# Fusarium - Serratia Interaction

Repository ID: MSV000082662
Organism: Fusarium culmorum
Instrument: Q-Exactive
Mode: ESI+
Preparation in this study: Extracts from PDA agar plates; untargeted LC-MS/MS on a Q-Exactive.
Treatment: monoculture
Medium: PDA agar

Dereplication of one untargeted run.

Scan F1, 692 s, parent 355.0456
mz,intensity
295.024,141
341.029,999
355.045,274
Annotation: Likely formula C18H10O8 ([M+H]+, ion C18H11O8+). (p = 0.95).
Assigned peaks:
  355.045 C18H11O8+ precursor
  341.029 C17H9O8+ loss of CH2

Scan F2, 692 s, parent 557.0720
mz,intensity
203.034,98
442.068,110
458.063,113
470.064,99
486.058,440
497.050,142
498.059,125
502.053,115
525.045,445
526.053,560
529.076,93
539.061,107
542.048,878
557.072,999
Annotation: Likely formula C29H16O12 ([M+H]+, ion C29H17O12+). (p = 0.91).
Assigned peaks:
  557.072 C29H17O12+ precursor
  539.061 C29H15O11+ loss of H2O
  529.076 C28H17O11+ loss of CO
  502.053 C26H14O11+•
  498.059 C27H14O10+•
  486.058 C26H14O10+•
  470.064 C26H14O9+•
  458.063 C25H14O9+•
  442.068 C25H14O8+•
  203.034 C11H7O4+
Possible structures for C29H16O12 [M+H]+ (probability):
  Morakotin D, COc1cc(O)c2c(c1)C(=O)c1c(c(O)cc(O)c1-c1c(O)cc(O)c3c1C(=O)c1cc(O)cc(O)c1C3=O)C2=O: 0.07
  COc1c2c(cc(O)c1-c1c(O)cc3c(c1O)C(=O)c1c(O)cc(O)cc1C3=O)C(=O)c1cc(O)cc(O)c1C2=O (in silico): 0.06
  COc1cc(O)c2c(c1-c1c(O)cc(O)c3c1C(=O)c1cc(O)cc(O)c1C3=O)C(=O)c1cc(O)cc(O)c1C2=O (in silico): 0.03
  none of these: 0.84

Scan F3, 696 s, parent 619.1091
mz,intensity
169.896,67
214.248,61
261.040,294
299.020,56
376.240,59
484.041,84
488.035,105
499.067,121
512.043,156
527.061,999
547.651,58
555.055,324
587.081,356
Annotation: C31H23O14+ fits the precursor and fragments; [M+H]+ of C31H22O14. Structure not assigned.
Assigned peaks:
  587.081 C30H19O13+ loss of CH4O
  555.055 C29H15O12+ loss of C2H8O2
  527.061 C28H15O11+ loss of C3H8O3
  499.067 C27H15O10+
  261.040 C13H9O6+

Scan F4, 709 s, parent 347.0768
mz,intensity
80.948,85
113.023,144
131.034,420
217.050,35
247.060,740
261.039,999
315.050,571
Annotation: Best ion formula, uncertain: C17H15O8+. (p = 0.79).
Assigned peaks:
  315.050 C16H11O7+ loss of CH4O
  261.039 C13H9O6+ loss of C4H6O2
  247.060 C13H11O5+
  131.034 C5H7O4+
  113.023 C5H5O3+

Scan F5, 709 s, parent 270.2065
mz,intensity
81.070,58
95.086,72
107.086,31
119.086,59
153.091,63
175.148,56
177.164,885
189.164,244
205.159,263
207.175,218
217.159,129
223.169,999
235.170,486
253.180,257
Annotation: Likely formula C15H24O3 ([M+NH4]+, ion C15H28NO3+). (p = 0.99).
Assigned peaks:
  253.180 C15H25O3+ loss of NH3
  235.170 C15H23O2+ loss of H2O + NH3
  223.169 C14H23O2+ loss of CH5NO
  217.159 C15H21O+ loss of 2 H2O + NH3
  207.175 C14H23O+ loss of CH5NO2
  205.159 C14H21O+ loss of CH7NO2
  189.164 C14H21+ loss of CH7NO3
  177.164 C13H21+ loss of C2H7NO3
  175.148 C13H19+ loss of C2H9NO3
  153.091 C9H13O2+
  119.086 C9H11+
  95.086 C7H11+
  81.070 C6H9+

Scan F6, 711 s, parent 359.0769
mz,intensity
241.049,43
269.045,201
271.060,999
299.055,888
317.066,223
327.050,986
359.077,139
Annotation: The ion is C18H15O8+. (p = 0.98).
Assigned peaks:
  359.077 C18H15O8+ precursor
  327.050 C17H11O7+ loss of CH4O
  317.066 C16H13O7+ loss of C2H2O
  299.055 C16H11O6+ loss of C2H4O2
  271.060 C15H11O5+ loss of C3H4O3
  269.045 C15H9O5+ loss of C3H6O3
  241.049 C14H9O4+

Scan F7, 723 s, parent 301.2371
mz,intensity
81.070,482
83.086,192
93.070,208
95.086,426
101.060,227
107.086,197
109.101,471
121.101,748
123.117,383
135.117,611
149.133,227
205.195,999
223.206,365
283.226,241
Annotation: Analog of Avocadene 2-acetate (C=CCCCCCCCCCCCC(O)CC(CO)OC(C)=O); mass difference -28.0313, -C2H4. Likely C17H32O4, observed as [M+H]+. Suggests C2H4 fewer (chain two carbons shorter). Treat the relationship as a lead only.
Assigned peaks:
  223.206 C15H27O+ loss of C2H6O3
  205.195 C15H25+ loss of C2H8O4
  149.133 C11H17+
  135.117 C10H15+
  123.117 C9H15+
  121.101 C9H13+
  109.101 C8H13+
  107.086 C8H11+
  95.086 C7H11+
  93.070 C7H9+
  83.086 C6H11+
  81.070 C6H9+

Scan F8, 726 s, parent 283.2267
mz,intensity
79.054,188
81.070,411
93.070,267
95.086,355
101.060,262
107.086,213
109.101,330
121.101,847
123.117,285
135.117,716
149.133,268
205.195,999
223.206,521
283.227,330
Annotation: The ion is C17H31O3+. (p = 0.99) Co-elutes with F7, which gives this ion as a fragment: possibly formed in the source.
Assigned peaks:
  283.227 C17H31O3+ precursor
  223.206 C15H27O+ loss of C2H4O2
  205.195 C15H25+ loss of C2H6O3
  149.133 C11H17+
  135.117 C10H15+
  123.117 C9H15+
  121.101 C9H13+
  109.101 C8H13+
  107.086 C8H11+
  101.060 C5H9O2+
  95.086 C7H11+
  93.070 C7H9+
  81.070 C6H9+
  79.054 C6H7+

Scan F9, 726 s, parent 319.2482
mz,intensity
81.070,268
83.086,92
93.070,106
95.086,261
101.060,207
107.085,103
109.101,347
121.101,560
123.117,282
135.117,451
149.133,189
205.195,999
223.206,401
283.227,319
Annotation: Likely formula C17H34O5 ([M+H]+, ion C17H35O5+). Class: Fatty Acyls. (p = 0.99).
Assigned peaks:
  283.227 C17H31O3+ loss of 2 H2O
  223.206 C15H27O+ loss of C2H8O4
  205.195 C15H25+
  149.133 C11H17+
  135.117 C10H15+
  123.117 C9H15+
  121.101 C9H13+
  109.101 C8H13+
  107.085 C8H11+
  101.060 C5H9O2+
  95.086 C7H11+
  93.070 C7H9+
  83.086 C6H11+
  81.070 C6H9+

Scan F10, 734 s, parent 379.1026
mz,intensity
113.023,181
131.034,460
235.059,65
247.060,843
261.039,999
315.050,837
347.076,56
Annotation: Best ion formula, uncertain: C18H19O9+. (p = 0.51).
Assigned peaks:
  347.076 C17H15O8+ loss of CH4O
  315.050 C16H11O7+ loss of C2H8O2
  261.039 C13H9O6+
  247.060 C13H11O5+
  235.059 C12H11O5+
  131.034 C5H7O4+
  113.023 C5H5O3+

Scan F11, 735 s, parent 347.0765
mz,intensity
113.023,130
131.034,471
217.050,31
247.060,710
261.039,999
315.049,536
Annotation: Best ion formula, uncertain: C17H15O8+. (p = 0.79).
Assigned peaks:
  315.049 C16H11O7+ loss of CH4O
  261.039 C13H9O6+ loss of C4H6O2
  247.060 C13H11O5+
  131.034 C5H7O4+
  113.023 C5H5O3+

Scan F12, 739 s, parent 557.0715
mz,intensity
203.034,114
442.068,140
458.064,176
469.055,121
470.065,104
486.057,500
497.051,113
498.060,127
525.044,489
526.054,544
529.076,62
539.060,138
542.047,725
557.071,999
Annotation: Likely formula C29H16O12 ([M+H]+, ion C29H17O12+). (p = 0.91).
Assigned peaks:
  557.071 C29H17O12+ precursor
  539.060 C29H15O11+ loss of H2O
  529.076 C28H17O11+ loss of CO
  498.060 C27H14O10+•
  486.057 C26H14O10+•
  470.065 C26H14O9+•
  458.064 C25H14O9+•
  442.068 C25H14O8+•
  203.034 C11H7O4+
Possible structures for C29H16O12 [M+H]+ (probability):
  Morakotin D, COc1cc(O)c2c(c1)C(=O)c1c(c(O)cc(O)c1-c1c(O)cc(O)c3c1C(=O)c1cc(O)cc(O)c1C3=O)C2=O: 0.07
  COc1c2c(cc(O)c1-c1c(O)cc3c(c1O)C(=O)c1c(O)cc(O)cc1C3=O)C(=O)c1cc(O)cc(O)c1C2=O (in silico): 0.06
  COc1cc(O)c2c(c1-c1c(O)cc(O)c3c1C(=O)c1cc(O)cc(O)c1C3=O)C(=O)c1cc(O)cc(O)c1C2=O (in silico): 0.03
  none of these: 0.84

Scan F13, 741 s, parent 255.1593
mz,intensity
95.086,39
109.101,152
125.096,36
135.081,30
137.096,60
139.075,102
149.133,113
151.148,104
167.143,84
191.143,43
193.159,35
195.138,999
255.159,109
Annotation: The ion is C14H23O4+. (p = 0.99).
Assigned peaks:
  255.159 C14H23O4+ precursor
  195.138 C12H19O2+ loss of C2H4O2
  191.143 C13H19O+ loss of CH2O2 + H2O
  167.143 C11H19O+ loss of C3H4O3
  151.148 C11H19+
  149.133 C11H17+
  139.075 C8H11O2+
  137.096 C9H13O+
  109.101 C8H13+

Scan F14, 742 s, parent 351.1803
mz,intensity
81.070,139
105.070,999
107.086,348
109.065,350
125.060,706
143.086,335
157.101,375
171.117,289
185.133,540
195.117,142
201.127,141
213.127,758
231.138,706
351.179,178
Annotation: Likely formula C19H26O6 ([M+H]+, ion C19H27O6+). Class: Prenol lipids. (p = 0.83).
Assigned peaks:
  351.179 C19H27O6+ precursor
  231.138 C15H19O2+
  213.127 C15H17O+
  201.127 C14H17O+
  185.133 C14H17+
  171.117 C13H15+
  157.101 C12H13+
  143.086 C11H11+
  125.060 C7H9O2+
  109.065 C7H9O+
  107.086 C8H11+
  105.070 C8H9+
  81.070 C6H9+

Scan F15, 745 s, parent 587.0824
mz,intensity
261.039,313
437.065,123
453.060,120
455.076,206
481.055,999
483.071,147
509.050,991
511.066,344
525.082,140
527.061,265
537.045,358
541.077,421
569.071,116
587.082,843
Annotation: The ion is C30H19O13+. (p = 0.99).
Assigned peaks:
  587.082 C30H19O13+ precursor
  569.071 C30H17O12+ loss of H2O
  541.077 C29H17O11+ loss of CH2O2
  527.061 C28H15O11+ loss of C2H4O2
  525.082 C29H17O10+ loss of CH2O3
  511.066 C28H15O10+ loss of C2H4O3
  483.071 C27H15O9+
  455.076 C26H15O8+
  261.039 C13H9O6+

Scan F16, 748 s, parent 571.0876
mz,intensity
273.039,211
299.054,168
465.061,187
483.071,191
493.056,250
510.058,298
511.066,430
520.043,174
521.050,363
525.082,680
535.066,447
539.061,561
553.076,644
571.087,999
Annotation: Likely formula C30H18O12 ([M+H]+, ion C30H19O12+). (p = 0.98).
Assigned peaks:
  571.087 C30H19O12+ precursor
  553.076 C30H17O11+ loss of H2O
  539.061 C29H15O11+ loss of CH4O
  525.082 C29H17O10+ loss of CH2O2
  511.066 C28H15O10+ loss of C2H4O2
  483.071 C27H15O9+ loss of C3H4O3
  299.054 C16H11O6+
  273.039 C14H9O6+

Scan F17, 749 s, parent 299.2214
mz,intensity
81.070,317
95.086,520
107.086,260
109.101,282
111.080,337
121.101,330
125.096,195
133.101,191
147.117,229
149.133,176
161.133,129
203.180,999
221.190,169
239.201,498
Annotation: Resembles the [M+H]+ spectrum of Avocadene 2-acetate (C=CCCCCCCCCCCCC(O)CC(CO)OC(C)=O, m/z 329.2686); the precursor differs by -C2H6. Ion C17H31O4+, neutral C17H30O4. The link is tentative.
Assigned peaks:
  239.201 C15H27O2+ loss of C2H4O2
  221.190 C15H25O+ loss of C2H6O3
  203.180 C15H23+ loss of C2H8O4
  161.133 C12H17+
  149.133 C11H17+
  147.117 C11H15+
  133.101 C10H13+
  125.096 C8H13O+
  121.101 C9H13+
  111.080 C7H11O+
  109.101 C8H13+
  107.086 C8H11+
  95.086 C7H11+
  81.070 C6H9+

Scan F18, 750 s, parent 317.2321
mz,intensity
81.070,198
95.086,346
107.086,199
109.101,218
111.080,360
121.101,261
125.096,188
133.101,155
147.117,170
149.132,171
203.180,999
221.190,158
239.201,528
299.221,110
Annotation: Likely formula C17H32O5 ([M+H]+, ion C17H33O5+). (p = 0.97).
Assigned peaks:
  299.221 C17H31O4+ loss of H2O
  239.201 C15H27O2+ loss of C2H6O3
  221.190 C15H25O+ loss of C2H8O4
  203.180 C15H23+
  149.132 C11H17+
  147.117 C11H15+
  133.101 C10H13+
  125.096 C8H13O+
  121.101 C9H13+
  111.080 C7H11O+
  109.101 C8H13+
  107.086 C8H11+
  95.086 C7H11+
  81.070 C6H9+

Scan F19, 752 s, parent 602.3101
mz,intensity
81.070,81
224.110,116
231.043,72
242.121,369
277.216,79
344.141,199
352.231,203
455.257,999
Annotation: Unassigned.

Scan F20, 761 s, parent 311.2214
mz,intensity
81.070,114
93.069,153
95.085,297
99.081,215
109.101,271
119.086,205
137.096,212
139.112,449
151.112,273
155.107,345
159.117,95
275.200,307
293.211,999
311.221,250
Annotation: The ion is C18H31O4+. (p = 1.00).
Assigned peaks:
  311.221 C18H31O4+ precursor
  293.211 C18H29O3+ loss of H2O
  275.200 C18H27O2+ loss of 2 H2O
  159.117 C12H15+
  155.107 C9H15O2+
  151.112 C10H15O+
  139.112 C9H15O+
  137.096 C9H13O+
  119.086 C9H11+
  109.101 C8H13+
  99.081 C6H11O+
  95.085 C7H11+
  93.069 C7H9+
  81.070 C6H9+

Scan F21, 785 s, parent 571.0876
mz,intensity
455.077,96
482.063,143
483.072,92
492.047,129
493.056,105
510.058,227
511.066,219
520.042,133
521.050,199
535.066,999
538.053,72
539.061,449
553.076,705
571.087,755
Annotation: Likely formula C30H18O12 ([M+H]+, ion C30H19O12+). (p = 0.98).
Assigned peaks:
  571.087 C30H19O12+ precursor
  553.076 C30H17O11+ loss of H2O
  539.061 C29H15O11+ loss of CH4O
  511.066 C28H15O10+ loss of C2H4O2
  483.072 C27H15O9+ loss of C3H4O3
  482.063 C27H14O9+•
  455.077 C26H15O8+

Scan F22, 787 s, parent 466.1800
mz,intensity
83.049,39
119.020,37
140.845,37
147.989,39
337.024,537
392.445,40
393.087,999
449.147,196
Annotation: No annotation.

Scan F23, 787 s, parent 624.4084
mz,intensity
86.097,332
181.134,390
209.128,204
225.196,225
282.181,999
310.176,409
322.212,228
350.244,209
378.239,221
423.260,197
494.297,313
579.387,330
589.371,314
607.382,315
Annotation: Likely formula C30H50N6O7 ([M+NH4]+, ion C30H54N7O7+). Class: Carboxylic acids and derivatives. (p = 0.92).
Assigned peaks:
  607.382 C30H51N6O7+ loss of NH3
  589.371 C30H49N6O6+ loss of H2O + NH3
  579.387 C29H51N6O6+ loss of CH3NO
  494.297 C24H40N5O6+
  423.260 C21H35N4O5+
  378.239 C20H32N3O4+
  350.244 C19H32N3O3+
  322.212 C17H28N3O3+
  310.176 C15H24N3O4+
  282.181 C14H24N3O3+
  225.196 C13H25N2O+
  209.128 C11H17N2O2+
  181.134 C10H17N2O+
  86.097 C5H12N+
Possible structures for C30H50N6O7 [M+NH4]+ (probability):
  fusahexin, CC(C)CC1NC(=O)C(C)NC(=O)C(CC(C)C)NC(=O)C(CC(C)C)NC(=O)C2CCC3OC(C)C(NC1=O)C(=O)N32: 0.23
  none of these: 0.77

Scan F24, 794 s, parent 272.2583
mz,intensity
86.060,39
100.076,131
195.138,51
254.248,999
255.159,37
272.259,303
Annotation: Likely formula C16H33NO2 ([M+H]+, ion C16H34NO2+). (p = 0.80).
Assigned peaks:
  272.259 C16H34NO2+ precursor
  254.248 C16H32NO+ loss of H2O
  100.076 C5H10NO+
Possible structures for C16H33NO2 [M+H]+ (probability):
  CCCCCCCCCCCCN1CCOC(O)C1 (in silico): 0.11
  none of these: 0.89

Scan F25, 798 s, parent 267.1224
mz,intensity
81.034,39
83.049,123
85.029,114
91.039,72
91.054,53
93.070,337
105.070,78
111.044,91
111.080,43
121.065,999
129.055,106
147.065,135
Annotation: The ion is C14H19O5+. (p = 0.99).
Assigned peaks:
  147.065 C6H11O4+
  129.055 C6H9O3+
  121.065 C8H9O+
  111.080 C7H11O+
  111.044 C6H7O2+
  105.070 C8H9+
  93.070 C7H9+
  91.054 C7H7+
  91.039 C3H7O3+
  85.029 C4H5O2+
  83.049 C5H7O+

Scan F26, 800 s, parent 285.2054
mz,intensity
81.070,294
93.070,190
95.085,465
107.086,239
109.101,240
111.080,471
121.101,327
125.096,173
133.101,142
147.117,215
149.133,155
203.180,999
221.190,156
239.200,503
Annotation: Likely formula C16H28O4 ([M+H]+, ion C16H29O4+). (p = 0.75).
Assigned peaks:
  239.200 C15H27O2+ loss of CH2O2
  221.190 C15H25O+ loss of CH2O2 + H2O
  203.180 C15H23+ loss of CH6O4
  149.133 C11H17+
  147.117 C11H15+
  133.101 C10H13+
  125.096 C8H13O+
  121.101 C9H13+
  111.080 C7H11O+
  109.101 C8H13+
  107.086 C8H11+
  95.085 C7H11+
  93.070 C7H9+
  81.070 C6H9+

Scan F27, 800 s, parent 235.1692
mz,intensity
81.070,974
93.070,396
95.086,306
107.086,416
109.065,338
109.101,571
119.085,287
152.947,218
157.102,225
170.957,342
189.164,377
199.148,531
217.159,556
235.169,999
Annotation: The ion is C15H23O2+. (p = 1.00).
Assigned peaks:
  235.169 C15H23O2+ precursor
  217.159 C15H21O+ loss of H2O
  199.148 C15H19+ loss of 2 H2O
  189.164 C14H21+ loss of CH2O2
  157.102 C12H13+ loss of C3H10O2
  119.085 C9H11+
  109.101 C8H13+
  109.065 C7H9O+
  107.086 C8H11+
  95.086 C7H11+
  93.070 C7H9+
  81.070 C6H9+

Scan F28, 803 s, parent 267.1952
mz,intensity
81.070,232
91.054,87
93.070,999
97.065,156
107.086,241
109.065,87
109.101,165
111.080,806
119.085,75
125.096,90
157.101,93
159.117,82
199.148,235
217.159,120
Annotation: Likely formula C16H26O3 ([M+H]+, ion C16H27O3+). (p = 0.92).
Assigned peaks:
  217.159 C15H21O+ loss of CH6O2
  199.148 C15H19+ loss of CH8O3
  125.096 C8H13O+
  119.085 C9H11+
  111.080 C7H11O+
  109.101 C8H13+
  109.065 C7H9O+
  107.086 C8H11+
  97.065 C6H9O+
  93.070 C7H9+
  91.054 C7H7+
  81.070 C6H9+

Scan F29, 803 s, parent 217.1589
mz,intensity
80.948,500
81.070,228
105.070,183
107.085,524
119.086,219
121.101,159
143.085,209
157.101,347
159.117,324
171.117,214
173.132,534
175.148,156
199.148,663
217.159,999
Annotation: The ion is C15H21O+. (p = 1.00) Possibly an in-source product of F27.
Assigned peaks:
  217.159 C15H21O+ precursor
  199.148 C15H19+ loss of H2O
  175.148 C13H19+ loss of C2H2O
  173.132 C13H17+ loss of C2H4O
  171.117 C13H15+ loss of C2H6O
  159.117 C12H15+ loss of C3H6O
  157.101 C12H13+ loss of C3H8O
  143.085 C11H11+ loss of C4H10O
  121.101 C9H13+ loss of C6H8O
  119.086 C9H11+ loss of C6H10O
  107.085 C8H11+
  105.070 C8H9+
  81.070 C6H9+

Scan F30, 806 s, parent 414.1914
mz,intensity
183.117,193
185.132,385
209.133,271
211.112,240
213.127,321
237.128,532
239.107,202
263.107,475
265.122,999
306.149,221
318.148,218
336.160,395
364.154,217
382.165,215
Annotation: The ion is C23H28NO6+. (p = 1.00).
Assigned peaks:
  382.165 C22H24NO5+ loss of CH4O
  364.154 C22H22NO4+ loss of CH6O2
  336.160 C21H22NO3+ loss of C2H6O3
  318.148 C21H20NO2+ loss of C2H8O4
  306.149 C20H20NO2+
  265.122 C18H17O2+
  263.107 C18H15O2+
  239.107 C16H15O2+
  237.128 C17H17O+
  213.127 C15H17O+
  211.112 C15H15O+
  209.133 C16H17+
  185.132 C14H17+
  183.117 C14H15+

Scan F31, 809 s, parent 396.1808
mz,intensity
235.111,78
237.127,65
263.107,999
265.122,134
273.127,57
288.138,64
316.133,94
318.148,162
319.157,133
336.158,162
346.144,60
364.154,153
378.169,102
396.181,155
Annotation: The ion is C23H26NO5+. (p = 1.00).
Assigned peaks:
  396.181 C23H26NO5+ precursor
  378.169 C23H24NO4+ loss of H2O
  364.154 C22H22NO4+ loss of CH4O
  346.144 C22H20NO3+ loss of CH6O2
  336.158 C21H22NO3+ loss of C2H4O2
  319.157 C21H21NO2+•
  318.148 C21H20NO2+ loss of C2H6O3
  316.133 C21H18NO2+ loss of C2H8O3
  288.138 C20H18NO+
  273.127 C20H17O+
  265.122 C18H17O2+
  263.107 C18H15O2+
  237.127 C17H17O+
  235.111 C17H15O+

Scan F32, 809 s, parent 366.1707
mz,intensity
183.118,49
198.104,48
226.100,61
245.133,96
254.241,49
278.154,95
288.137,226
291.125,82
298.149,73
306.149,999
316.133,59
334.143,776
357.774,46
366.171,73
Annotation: The ion is C22H24NO4+. (p = 0.92).
Assigned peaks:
  366.171 C22H24NO4+ precursor
  334.143 C21H20NO3+ loss of CH4O
  316.133 C21H18NO2+ loss of CH6O2
  306.149 C20H20NO2+ loss of C2H4O2
  288.137 C20H18NO+ loss of C2H6O3
  278.154 C19H20NO+ loss of C3H4O3
  245.133 C19H17+

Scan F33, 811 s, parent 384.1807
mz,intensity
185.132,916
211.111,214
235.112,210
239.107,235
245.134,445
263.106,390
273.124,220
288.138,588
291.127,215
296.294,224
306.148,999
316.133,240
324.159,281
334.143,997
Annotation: Likely formula C22H25NO5 ([M+H]+, ion C22H26NO5+). (p = 0.91).
Assigned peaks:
  334.143 C21H20NO3+ loss of CH6O2
  324.159 C20H22NO3+ loss of C2H4O2
  316.133 C21H18NO2+ loss of CH8O3
  306.148 C20H20NO2+ loss of C2H6O3
  288.138 C20H18NO+ loss of C2H8O4
  263.106 C18H15O2+
  239.107 C16H15O2+
  235.112 C17H15O+
  211.111 C15H15O+
  185.132 C14H17+
